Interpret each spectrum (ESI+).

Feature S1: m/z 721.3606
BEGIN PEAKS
72.0803[0.112] C4H10N+;
84.0432[0.199] C4H6NO+;
84.0790[0.289] C5H10N+;
86.0950[0.422] C5H12N+;
102.0529[0.163];
110.0697[0.407] C5H8N3+;
115.0855[0.083] C5H11N2O+;
120.0796[0.429];
129.0997[1.000];
130.1040[0.074];
136.0737[0.753];
143.1151[0.087];
155.0804[0.092];
156.0755[0.110] C6H10N3O2+;
157.1285[0.080];
159.0877[0.133];
183.1453[0.080];
186.1226[0.104];
187.1400[0.112];
212.0979[0.090];
213.0837[0.120];
215.1333[0.110]
END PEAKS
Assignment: Formula only (level 4): C40H45FN8O4, [M+H]+. Eluted at 4.6 min.

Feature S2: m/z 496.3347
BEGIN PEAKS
86.0951[0.041] C5H12N+;
104.1052[0.205] C5H14NO+;
124.9975[0.072];
184.0705[1.000];
185.0739[0.064];
313.2701[0.052] C19H37O3+;
478.3239[0.043] C24H49NO6P+;
496.3347[0.174] C24H51NO7P+ precursor
END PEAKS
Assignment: Ion formula C24H51NO7P+; adduct and structure open. Estimated probability 0.99. Eluted at 6.2 min.

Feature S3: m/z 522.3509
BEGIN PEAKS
104.1053[0.186] C5H14NO+;
124.9976[0.064];
184.0706[1.000];
185.0737[0.056];
339.2851[0.049] C21H39O3+;
504.3397[0.048] C26H51NO6P+;
522.3503[0.229] C26H53NO7P+ precursor
END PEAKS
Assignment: Ion formula C26H53NO7P+; adduct and structure open. Likely class: Glycerophospholipids. Estimated probability 1.00. Eluted at 6.3 min.

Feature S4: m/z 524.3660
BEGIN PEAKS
104.1052[0.205] C5H14NO+;
124.9973[0.059];
184.0706[1.000];
185.0737[0.063];
341.3010[0.054] C21H41O3+;
506.3552[0.045] C26H53NO6P+;
524.3654[0.222] C26H55NO7P+ precursor
END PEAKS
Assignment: Ion formula C26H55NO7P+; adduct and structure open. Estimated probability 1.00. Eluted at 6.6 min.

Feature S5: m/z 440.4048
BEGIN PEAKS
102.0900[0.176] C5H12NO+;
123.1152[0.092] C9H15+;
266.2827[0.054] C18H36N+;
283.2593[0.668] C18H35O2+;
284.2635[0.196];
284.2954[0.053] C18H38NO+;
300.2862[0.162] C18H38NO2+;
340.3176[1.000] C21H42NO2+;
341.3214[0.304];
440.4044[0.547] C27H54NO3+ precursor
END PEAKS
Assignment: C27H54NO3+; most likely C27H53NO3 as [M+H]+. No structure assigned. Estimated probability 0.97. Eluted at 6.8 min.
Ranked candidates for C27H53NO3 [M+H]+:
- CCCCCCCCCCCCCCCC(=O)OCCN1C(C)(C)CC(O)CC1(C)C (in silico): 0.21
- none of these: 0.79

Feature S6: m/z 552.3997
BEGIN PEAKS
104.1057[0.195] C5H14NO+;
124.9969[0.044];
184.0702[1.000];
369.3367[0.110] C23H45O3+;
552.3976[0.357] C28H59NO7P+ precursor
END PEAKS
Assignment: Lipid LPC 20:0 (C28H58NO7P, [M+H]+), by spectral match. The spectrum gives chain length, not branching or attachment site. Eluted at 7.1 min.

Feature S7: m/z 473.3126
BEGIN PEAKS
249.0644[0.254] C13H14O3P+;
305.1264[0.490] C17H22O3P+;
306.1292[0.114];
361.1891[1.000] C21H30O3P+;
362.1920[0.354];
417.2525[0.211] C25H38O3P+;
418.2560[0.054]
END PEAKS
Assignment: C29H46O3P+; most likely C29H45O3P as [M+H]+. No structure assigned. Estimated probability 0.94. Eluted at 8.7 min.
Ranked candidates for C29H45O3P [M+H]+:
- CC(C)(C)c1ccc(OP(C)(=O)Oc2ccc(C(C)(C)C)cc2C(C)(C)C)c(C(C)(C)C)c1: 0.25
- bis(2,4-ditert-butylphenyl) methyl phosphite, COP(Oc1ccc(C(C)(C)C)cc1C(C)(C)C)Oc1ccc(C(C)(C)C)cc1C(C)(C)C: 0.14
- Cc1cc(C(C)(C)C)c(OP(O)Oc2ccc(C(C)(C)C)cc2C(C)(C)C)c(C(C)(C)C)c1: 0.11
- none of these: 0.50

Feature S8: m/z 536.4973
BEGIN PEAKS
250.2496[0.115] C17H32N+;
262.2494[1.000] C18H32N+;
263.2530[0.225];
264.2635[0.069];
280.2598[0.189] C18H34NO+
END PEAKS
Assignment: C34H66NO3+; most likely C34H65NO3 as [M+H]+. No structure assigned. Likely class: Sphingolipids. Estimated probability 0.99. Eluted at 9.2 min.

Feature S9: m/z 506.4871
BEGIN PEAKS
238.2505[0.112] C16H32N+;
250.2496[1.000] C17H32N+;
251.2533[0.211];
264.2650[0.146] C18H34N+;
265.2685[0.041];
268.2605[0.167] C17H34NO+;
269.2630[0.044]
END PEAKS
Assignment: C33H64NO2+; most likely C33H65NO3 as [M+H-H2O]+. No structure assigned. Estimated probability 0.99. Eluted at 9.3 min.

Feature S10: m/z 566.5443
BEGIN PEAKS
282.2758[0.842] C18H36NO+;
283.2780[0.177];
300.2856[0.193] C18H38NO2+;
301.2892[0.042];
310.3062[1.000] C20H40NO+;
311.3088[0.253];
328.3187[0.255] C20H42NO2+;
329.3209[0.062]
END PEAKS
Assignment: C36H72NO3+; most likely C36H71NO3 as [M+H]+. No structure assigned. Likely class: Fatty Acyls. Estimated probability 0.99. Eluted at 10.5 min.
Ranked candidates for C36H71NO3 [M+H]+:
- CCCCCCCCCCCCCCCCCC(=O)NCCOC(=O)CCCCCCCCCCCCCCC (in silico): 0.08
- CCCCCCCCCCCCCCCCCC(=O)OCCNC(=O)CCCCCCCCCCCCCCC (in silico): 0.06
- N-hexadecanoyl-N-(2-hydroxyethyl)octadecanamide, CCCCCCCCCCCCCCCCCC(=O)N(CCO)C(=O)CCCCCCCCCCCCCCC: 0.05
- none of these: 0.81

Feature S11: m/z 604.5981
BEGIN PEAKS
236.2343[0.054] C16H30N+;
252.2670[0.137] C17H34N+;
264.2645[1.000];
265.2673[0.218];
282.2755[0.295] C18H36NO+;
283.2807[0.071];
604.5954[0.108] C40H78NO2+ precursor
END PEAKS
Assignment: ceramide; Cer 18:1;O2/22:0; C40H79NO3; [M+H-H2O]+. Eluted at 10.6 min.

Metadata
Species: Homo sapiens
MS platform: impact
Sample: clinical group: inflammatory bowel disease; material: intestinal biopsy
Tags: IBD, Biopsy, GNPS, metabolomics
